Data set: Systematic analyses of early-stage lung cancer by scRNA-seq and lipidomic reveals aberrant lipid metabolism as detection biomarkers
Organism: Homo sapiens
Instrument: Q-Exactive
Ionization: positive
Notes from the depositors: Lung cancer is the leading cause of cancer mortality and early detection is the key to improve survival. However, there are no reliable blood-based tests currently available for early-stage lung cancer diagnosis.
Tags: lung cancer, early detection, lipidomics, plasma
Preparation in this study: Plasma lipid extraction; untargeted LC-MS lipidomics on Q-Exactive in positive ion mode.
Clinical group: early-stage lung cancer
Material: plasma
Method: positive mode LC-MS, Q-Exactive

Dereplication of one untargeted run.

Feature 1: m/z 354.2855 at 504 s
103.0759=100.00 [C5H11O2+]; 59.0500=22.19 [C3H7O+]; 87.0448=11.21 [C4H7O2+]; 175.1332=6.81 [C9H19O3+]; 101.0967=3.92; 163.1330=3.69; 119.0706=3.52; 104.0793=3.31;
89.0604=2.85; 354.2864=2.19 [C17H40NO6+ (precursor)]
Call: Likely formula C17H36O6 ([M+NH4]+, ion C17H40NO6+).
Chance of each structure for C17H36O6 [M+NH4]+: CCCCOCCOCCOCOCCOCCOCCCC 0.42; other 0.58

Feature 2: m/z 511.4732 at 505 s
71.0864=100.00 [C5H11+]; 57.0708=75.49 [C4H9+]; 85.1019=58.84 [C6H13+]; 129.0550=44.46 [C6H9O3+]; 101.0603=43.60 [C5H9O2+]; 111.0446=37.43 [C6H7O2+]; 147.0656=33.74 [C6H11O4+]; 311.2589=25.85 [C19H35O3+];
469.3285=16.74; 470.3324=8.88; 113.1330=7.79 [C8H17+]; 329.2683=7.58 [C19H37O4+]; 83.0500=7.32 [C5H7O+]; 99.1172=4.22 [C7H15+]
Call: Ion formula C32H63O4+; adduct and structure open.

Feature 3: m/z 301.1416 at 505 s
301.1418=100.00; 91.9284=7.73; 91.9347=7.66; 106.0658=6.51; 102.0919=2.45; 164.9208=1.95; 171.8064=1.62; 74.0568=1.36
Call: Unknown.

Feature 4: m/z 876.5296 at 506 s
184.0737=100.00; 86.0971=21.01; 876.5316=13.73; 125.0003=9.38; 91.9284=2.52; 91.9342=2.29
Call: Unknown.

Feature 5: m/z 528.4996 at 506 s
71.0863=100.00 [C5H11+]; 85.1019=73.73 [C6H13+]; 57.0708=72.75 [C4H9+]; 311.2586=46.39; 129.0550=37.18 [C6H9O3+]; 101.0602=36.50 [C5H9O2+]; 111.0446=32.52 [C6H7O2+]; 147.0657=26.66 [C6H11O4+];
511.4743=18.33 [C32H63O4+]; 329.2685=15.59 [C19H37O4+]; 88.1132=9.46; 99.1178=6.17 [C7H15+]; 55.0550=5.49 [C4H7+]; 91.9337=5.13
Call: Ion formula C32H66NO4+; adduct and structure open.

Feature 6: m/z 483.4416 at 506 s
71.0863=100.00 [C5H11+]; 85.1019=91.31 [C6H13+]; 57.0708=90.28 [C4H9+]; 129.0551=60.84 [C6H9O3+]; 101.0603=56.01 [C5H9O2+]; 111.0446=56.01 [C6H7O2+]; 147.0655=48.71 [C6H11O4+]; 297.2430=31.67 [C18H33O3+];
422.2932=10.31; 99.1172=9.47 [C7H15+]; 91.9308=9.03; 179.0383=7.18; 80.9485=6.81; 267.2945=6.46
Call: Likely formula C30H58O4 ([M+H]+, ion C30H59O4+). Likely class: Fatty Acyls.
Chance of each structure for C30H58O4 [M+H]+: bis(10-methylundecyl) hexanedioate, CC(C)CCCCCCCCCOC(=O)CCCCC(=O)OCCCCCCCCCC(C)C 0.24; didodecyl hexanedioate, CCCCCCCCCCCCOC(=O)CCCCC(=O)OCCCCCCCCCCCC 0.09; bis(2-ethyldecyl) hexanedioate, CCCCCCCCC(CC)COC(=O)CCCCC(=O)OCC(CC)CCCCCCCC 0.05; bis(2-butyloctyl) hexanedioate, CCCCCCC(CCCC)COC(=O)CCCCC(=O)OCC(CCCC)CCCCCC 0.04; other 0.58

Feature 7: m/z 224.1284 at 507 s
224.1282=100.00 [C12H18NO3+ (precursor)]; 165.0548=51.22 [C9H9O3+]; 93.0706=49.41 [C7H9+]; 121.0651=26.86 [C8H9O+]; 79.0551=15.65 [C6H7+]; 91.9327=14.86; 58.0660=11.21 [C3H8N+]; 149.0236=10.14;
91.0550=7.66 [C7H7+]; 142.0346=3.67; 183.0916=3.32; 164.9198=2.88; 60.0817=2.78 [C3H10N+]; 166.0658=2.61
Call: Ion formula C12H18NO3+; adduct and structure open.
Chance of each structure for C12H18NO3 [M]+: tyrosine betaine, C[N+](C)(C)C(Cc1ccc(O)cc1)C(=O)O 0.10; C[N+](C)(C)CC(OC(=O)O)c1ccccc1 (in silico) 0.05; other 0.85

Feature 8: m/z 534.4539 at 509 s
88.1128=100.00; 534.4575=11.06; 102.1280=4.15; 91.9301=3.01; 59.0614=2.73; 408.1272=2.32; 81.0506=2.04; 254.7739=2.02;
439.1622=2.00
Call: No confident match or formula.

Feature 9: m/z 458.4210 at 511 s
458.4222=100.00 [C27H56NO4+ (precursor)]; 174.1490=86.67 [C9H20NO2+]; 91.9316=43.16; 98.0971=35.23 [C6H12N+]; 156.1386=35.08 [C9H18NO+]; 71.0863=27.47 [C5H11+]; 57.0708=25.95 [C4H9+]; 325.3106=22.46 [C21H41O2+];
101.0603=10.72 [C5H9O2+]; 59.0612=7.06; 85.1021=6.25 [C6H13+]; 116.1076=6.23 [C6H14NO+]; 265.0674=5.54; 134.9162=5.37
Call: Ion formula C27H56NO4+; adduct and structure open. Likely class: Fatty Acyls.
Chance of each structure for C27H55NO4 [M+H]+: CCCCCCCCCCCCCCCCCC(=O)OC(C)CN(CC(C)O)CC(C)O (in silico) 0.12; other 0.88

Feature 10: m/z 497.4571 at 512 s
71.0863=100.00 [C5H11+]; 57.0708=94.73 [C4H9+]; 85.1019=64.16 [C6H13+]; 101.0603=53.08 [C5H9O2+]; 129.0551=44.29 [C6H9O3+]; 147.0653=39.70 [C6H11O4+]; 111.0446=37.62 [C6H7O2+]; 297.2430=19.45 [C18H33O3+];
99.1174=13.56 [C7H15+]; 311.2582=12.48 [C19H35O3+]; 184.0742=6.91; 113.1329=4.53 [C8H17+]; 91.9329=4.39; 55.0551=3.71
Call: Ion formula C31H61O4+; adduct and structure open.

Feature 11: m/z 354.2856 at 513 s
103.0760=100.00 [C5H11O2+]; 59.0500=21.45 [C3H7O+]; 87.0448=11.15 [C4H7O2+]; 175.1332=6.17 [C9H19O3+]; 119.0708=3.70; 163.1330=3.08; 104.0793=3.02; 89.0603=2.74;
101.0968=2.63; 354.2848=2.29 [C17H40NO6+ (precursor)]
Call: Likely formula C17H36O6 ([M+NH4]+, ion C17H40NO6+).
Chance of each structure for C17H36O6 [M+NH4]+: CCCCOCCOCCOCOCCOCCOCCCC 0.42; other 0.58

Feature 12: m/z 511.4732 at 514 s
71.0863=100.00 [C5H11+]; 57.0708=74.51 [C4H9+]; 85.1019=69.78 [C6H13+]; 129.0550=40.70 [C6H9O3+]; 101.0604=38.82 [C5H9O2+]; 147.0652=37.40 [C6H11O4+]; 111.0445=34.69 [C6H7O2+]; 311.2593=25.10 [C19H35O3+];
469.3297=16.16; 470.3306=14.75; 99.1174=11.47 [C7H15+]; 329.2702=9.79 [C19H37O4+]; 73.0293=8.42 [C3H5O2+]; 91.9334=6.33
Call: Ion formula C32H63O4+; adduct and structure open.

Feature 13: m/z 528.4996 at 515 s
71.0863=100.00 [C5H11+]; 57.0708=64.60 [C4H9+]; 85.1019=62.01 [C6H13+]; 101.0604=45.68 [C5H9O2+]; 129.0550=40.89 [C6H9O3+]; 311.2588=39.45; 147.0655=36.18 [C6H11O4+]; 111.0446=28.88 [C6H7O2+];
511.4742=22.75 [C32H63O4+]; 59.0613=19.65; 91.9295=18.02; 329.2694=17.53 [C19H37O4+]; 55.0551=5.85 [C4H7+]; 113.1326=5.56 [C8H17+]
Call: Likely formula C32H62O4 ([M+NH4]+, ion C32H66NO4+). Likely class: Fatty Acyls.
Chance of each structure for C32H62O4 [M+NH4]+: bis(11-methyldodecyl) hexanedioate, CC(C)CCCCCCCCCCOC(=O)CCCCC(=O)OCCCCCCCCCCC(C)C 0.23; ditridecyl hexanedioate, CCCCCCCCCCCCCOC(=O)CCCCC(=O)OCCCCCCCCCCCCC 0.06; bis(3-butylnonyl) hexanedioate, CCCCCCC(CCCC)CCOC(=O)CCCCC(=O)OCCC(CCCC)CCCCCC 0.05; other 0.66

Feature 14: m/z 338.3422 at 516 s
338.3423=100.00 [C22H44NO+ (precursor)]; 69.0709=38.28 [C5H9+]; 97.1018=25.32 [C7H13+]; 57.0708=22.31 [C4H9+]; 83.0863=21.02 [C6H11+]; 91.9344=13.23; 103.0759=12.07; 59.0614=11.46;
91.9283=11.06; 321.3161=10.83 [C22H41O+]; 95.0861=9.61 [C7H11+]; 80.9486=9.39; 296.1490=8.96; 109.1017=7.70 [C8H13+]
Call: Ion formula C22H44NO+; adduct and structure open.

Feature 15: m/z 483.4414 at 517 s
71.0863=100.00 [C5H11+]; 85.1019=86.43 [C6H13+]; 57.0707=83.98 [C4H9+]; 129.0548=56.25 [C6H9O3+]; 101.0602=50.63 [C5H9O2+]; 147.0654=45.53 [C6H11O4+]; 111.0445=45.07 [C6H7O2+]; 297.2431=29.88 [C18H33O3+];
59.0613=13.89; 91.9289=12.74; 91.9345=11.50; 99.1177=8.08 [C7H15+]; 436.0349=7.09; 335.7414=7.01
Call: Likely formula C30H58O4 ([M+H]+, ion C30H59O4+).
Chance of each structure for C30H58O4 [M+H]+: bis(10-methylundecyl) hexanedioate, CC(C)CCCCCCCCCOC(=O)CCCCC(=O)OCCCCCCCCCC(C)C 0.24; didodecyl hexanedioate, CCCCCCCCCCCCOC(=O)CCCCC(=O)OCCCCCCCCCCCC 0.09; bis(2-ethyldecyl) hexanedioate, CCCCCCCCC(CC)COC(=O)CCCCC(=O)OCC(CC)CCCCCCCC 0.05; bis(2-butyloctyl) hexanedioate, CCCCCCC(CCCC)COC(=O)CCCCC(=O)OCC(CCCC)CCCCCC 0.04; other 0.58

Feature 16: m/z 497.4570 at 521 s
71.0863=100.00 [C5H11+]; 57.0708=81.30 [C4H9+]; 85.1019=69.68 [C6H13+]; 129.0550=52.05 [C6H9O3+]; 101.0604=46.41 [C5H9O2+]; 147.0655=43.70 [C6H11O4+]; 111.0445=40.82 [C6H7O2+]; 297.2424=15.55 [C18H33O3+];
99.1177=11.42 [C7H15+]; 91.9345=10.42; 311.2608=9.31 [C19H35O3+]; 113.1335=9.30 [C8H17+]; 184.0739=8.05; 91.9283=7.38
Call: Ion formula C31H61O4+; adduct and structure open. Likely class: Fatty Acyls.

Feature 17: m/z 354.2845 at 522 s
103.0759=100.00 [C5H11O2+]; 59.0500=22.72 [C3H7O+]; 87.0447=12.11 [C4H7O2+]; 175.1331=5.42 [C9H19O3+]; 119.0707=3.56; 101.0967=3.20; 104.0792=2.97; 89.0604=2.96;
163.1330=2.95
Call: Likely formula C17H36O6 ([M+NH4]+, ion C17H40NO6+). Likely class: Organooxygen compounds.
Chance of each structure for C17H36O6 [M+NH4]+: CCCCOCCOCCOCOCCOCCOCCCC 0.42; other 0.58

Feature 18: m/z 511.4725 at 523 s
71.0863=100.00 [C5H11+]; 57.0708=69.87 [C4H9+]; 85.1019=55.08 [C6H13+]; 129.0550=36.28 [C6H9O3+]; 101.0603=33.52 [C5H9O2+]; 147.0654=33.52 [C6H11O4+]; 111.0445=26.20 [C6H7O2+]; 469.3303=22.20;
470.3324=18.46; 311.2583=17.92 [C19H35O3+]; 91.9321=8.40; 83.0499=7.53 [C5H7O+]; 113.1332=4.01 [C8H17+]; 99.1175=3.96
Call: Ion formula C32H63O4+; adduct and structure open.

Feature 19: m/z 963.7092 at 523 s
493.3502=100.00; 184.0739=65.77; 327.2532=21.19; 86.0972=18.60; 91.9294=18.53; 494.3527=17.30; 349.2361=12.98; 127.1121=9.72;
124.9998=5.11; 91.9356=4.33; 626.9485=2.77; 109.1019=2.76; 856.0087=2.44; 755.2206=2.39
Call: Not annotated.

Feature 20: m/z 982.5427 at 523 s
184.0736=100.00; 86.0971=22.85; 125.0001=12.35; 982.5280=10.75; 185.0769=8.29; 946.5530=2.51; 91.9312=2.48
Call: Unassigned.

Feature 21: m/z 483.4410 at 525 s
71.0863=100.00 [C5H11+]; 57.0709=81.01 [C4H9+]; 85.1019=62.94 [C6H13+]; 129.0549=62.06 [C6H9O3+]; 147.0654=44.65 [C6H11O4+]; 101.0602=40.65 [C5H9O2+]; 111.0444=33.94 [C6H7O2+]; 91.9339=32.64;
297.2423=28.15 [C18H33O3+]; 113.1324=7.51 [C8H17+]; 239.8580=7.45; 298.2492=7.07; 97.0556=6.77; 352.0457=6.00
Call: Likely formula C30H58O4 ([M+H]+, ion C30H59O4+).
Chance of each structure for C30H58O4 [M+H]+: bis(10-methylundecyl) hexanedioate, CC(C)CCCCCCCCCOC(=O)CCCCC(=O)OCCCCCCCCCC(C)C 0.24; didodecyl hexanedioate, CCCCCCCCCCCCOC(=O)CCCCC(=O)OCCCCCCCCCCCC 0.09; bis(2-ethyldecyl) hexanedioate, CCCCCCCCC(CC)COC(=O)CCCCC(=O)OCC(CC)CCCCCCCC 0.05; bis(2-butyloctyl) hexanedioate, CCCCCCC(CCCC)COC(=O)CCCCC(=O)OCC(CCCC)CCCCCC 0.04; other 0.58

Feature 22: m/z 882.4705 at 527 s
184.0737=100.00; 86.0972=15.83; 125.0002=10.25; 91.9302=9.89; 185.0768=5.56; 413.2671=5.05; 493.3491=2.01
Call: No annotation.

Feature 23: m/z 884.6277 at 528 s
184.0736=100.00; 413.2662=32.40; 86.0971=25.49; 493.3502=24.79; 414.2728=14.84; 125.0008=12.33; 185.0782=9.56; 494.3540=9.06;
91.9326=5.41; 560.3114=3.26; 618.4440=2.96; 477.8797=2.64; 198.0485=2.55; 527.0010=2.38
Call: Not annotated.

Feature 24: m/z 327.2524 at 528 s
57.0708=100.00 [C4H9+]; 327.2533=75.34 [C19H35O4+ (precursor)]; 127.1121=63.09 [C8H15O+]; 109.1018=19.17 [C8H13+]; 67.0551=14.25 [C5H7+]; 98.9849=2.67; 103.0757=2.11; 59.0612=2.11
Call: Ion formula C19H35O4+; adduct and structure open. Possibly formed in the source.

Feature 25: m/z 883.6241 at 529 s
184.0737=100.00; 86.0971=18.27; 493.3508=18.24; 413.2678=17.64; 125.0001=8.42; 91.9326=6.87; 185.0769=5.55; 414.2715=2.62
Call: No confident match or formula.

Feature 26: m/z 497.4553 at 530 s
71.0864=100.00 [C5H11+]; 57.0708=84.81 [C4H9+]; 85.1019=65.33 [C6H13+]; 129.0551=56.93 [C6H9O3+]; 101.0604=42.63 [C5H9O2+]; 147.0651=41.60 [C6H11O4+]; 111.0446=34.08 [C6H7O2+]; 297.2429=14.39 [C18H33O3+];
311.2588=11.59 [C19H35O3+]; 99.1174=9.75 [C7H15+]; 113.1330=8.42 [C8H17+]; 83.0498=6.91 [C5H7O+]; 104.1074=4.29; 55.0552=4.06 [C4H7+]
Call: Ion formula C31H61O4+; adduct and structure open.

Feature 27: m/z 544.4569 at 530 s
74.0973=100.00; 355.2842=36.57 [C21H39O4+]; 57.0707=25.66 [C4H9+]; 383.3161=20.78 [C23H43O4+]; 91.9306=13.21; 127.1121=7.68 [C8H15O+]; 85.1019=7.51 [C6H13+]; 81.0706=7.17 [C6H9+];
71.0863=6.64 [C5H11+]; 95.0861=6.53 [C7H11+]; 102.1284=5.69; 311.0224=5.17; 535.3013=4.43; 59.0614=4.38
Call: Ion formula C31H62NO6+; adduct and structure open. Likely class: Glycerolipids.

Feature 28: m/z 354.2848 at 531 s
103.0759=100.00 [C5H11O2+]; 59.0500=21.81 [C3H7O+]; 87.0448=11.11 [C4H7O2+]; 175.1331=5.73 [C9H19O3+]; 119.0707=3.52; 101.0967=3.51; 163.1332=2.77; 104.0792=2.76;
89.0604=2.30; 354.2850=2.20 [C17H40NO6+ (precursor)]
Call: Likely formula C17H36O6 ([M+NH4]+, ion C17H40NO6+).
Chance of each structure for C17H36O6 [M+NH4]+: CCCCOCCOCCOCOCCOCCOCCCC 0.42; other 0.58

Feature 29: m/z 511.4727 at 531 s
71.0863=100.00 [C5H11+]; 57.0708=75.34 [C4H9+]; 85.1019=62.89 [C6H13+]; 469.3296=42.09; 129.0550=41.82 [C6H9O3+]; 101.0603=34.40 [C5H9O2+]; 111.0445=31.86 [C6H7O2+]; 147.0652=30.54 [C6H11O4+];
470.3344=28.66; 311.2592=20.91 [C19H35O3+]; 99.1175=9.55 [C7H15+]; 329.2686=7.50 [C19H37O4+]; 59.0612=4.50; 91.9289=4.35
Call: Ion formula C32H63O4+; adduct and structure open.

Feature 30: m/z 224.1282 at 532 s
224.1283=100.00 [C12H18NO3+ (precursor)]; 165.0549=62.30 [C9H9O3+]; 93.0706=48.14 [C7H9+]; 121.0652=26.12 [C8H9O+]; 79.0550=15.17 [C6H7+]; 58.0661=13.53 [C3H8N+]; 149.0240=9.90; 91.9343=9.38;
91.0550=8.56 [C7H7+]; 60.0817=7.01 [C3H10N+]; 91.9281=4.66; 183.0916=4.21; 73.0293=3.53 [C3H5O2+]; 119.0493=3.24 [C8H7O+]
Call: Ion formula C12H18NO3+; adduct and structure open.
Chance of each structure for C12H18NO3 [M]+: tyrosine betaine, C[N+](C)(C)C(Cc1ccc(O)cc1)C(=O)O 0.10; C[N+](C)(C)CC(OC(=O)O)c1ccccc1 (in silico) 0.05; other 0.85

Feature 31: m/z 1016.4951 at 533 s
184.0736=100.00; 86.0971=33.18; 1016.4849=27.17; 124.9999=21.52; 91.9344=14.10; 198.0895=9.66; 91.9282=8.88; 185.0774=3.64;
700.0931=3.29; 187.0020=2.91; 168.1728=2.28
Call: Not annotated.

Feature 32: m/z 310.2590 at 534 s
103.0759=100.00 [C5H11O2+]; 59.0500=35.62 [C3H7O+]; 131.1070=13.89 [C7H15O2+]; 87.0448=9.59 [C4H7O2+]; 209.1166=7.43; 237.1121=4.72; 57.0708=4.50 [C4H9+]; 175.1332=4.17;
101.0968=3.63; 80.9489=3.33; 104.0795=2.59; 89.0604=2.40; 119.0704=2.30; 91.9285=2.09
Call: Likely formula C15H32O5 ([M+NH4]+, ion C15H36NO5+).
Chance of each structure for C15H32O5 [M+NH4]+: CCCCOCCOCCOCOCCOCCCC (in silico) 0.19; other 0.81

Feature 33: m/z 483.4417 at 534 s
57.0708=100.00 [C4H9+]; 71.0863=91.21 [C5H11+]; 85.1020=73.93 [C6H13+]; 91.9306=53.66; 101.0605=52.64 [C5H9O2+]; 147.0656=48.49 [C6H11O4+]; 129.0549=46.17 [C6H9O3+]; 111.0445=41.80 [C6H7O2+];
297.2433=16.24 [C18H33O3+]; 83.0496=10.01 [C5H7O+]; 59.0613=9.66; 247.9230=7.65; 358.0127=6.97; 55.0553=6.95 [C4H7+]
Call: Likely formula C30H58O4 ([M+H]+, ion C30H59O4+).
Chance of each structure for C30H58O4 [M+H]+: bis(10-methylundecyl) hexanedioate, CC(C)CCCCCCCCCOC(=O)CCCCC(=O)OCCCCCCCCCC(C)C 0.24; didodecyl hexanedioate, CCCCCCCCCCCCOC(=O)CCCCC(=O)OCCCCCCCCCCCC 0.09; bis(2-ethyldecyl) hexanedioate, CCCCCCCCC(CC)COC(=O)CCCCC(=O)OCC(CC)CCCCCCCC 0.05; bis(2-butyloctyl) hexanedioate, CCCCCCC(CCCC)COC(=O)CCCCC(=O)OCC(CCCC)CCCCCC 0.04; other 0.58
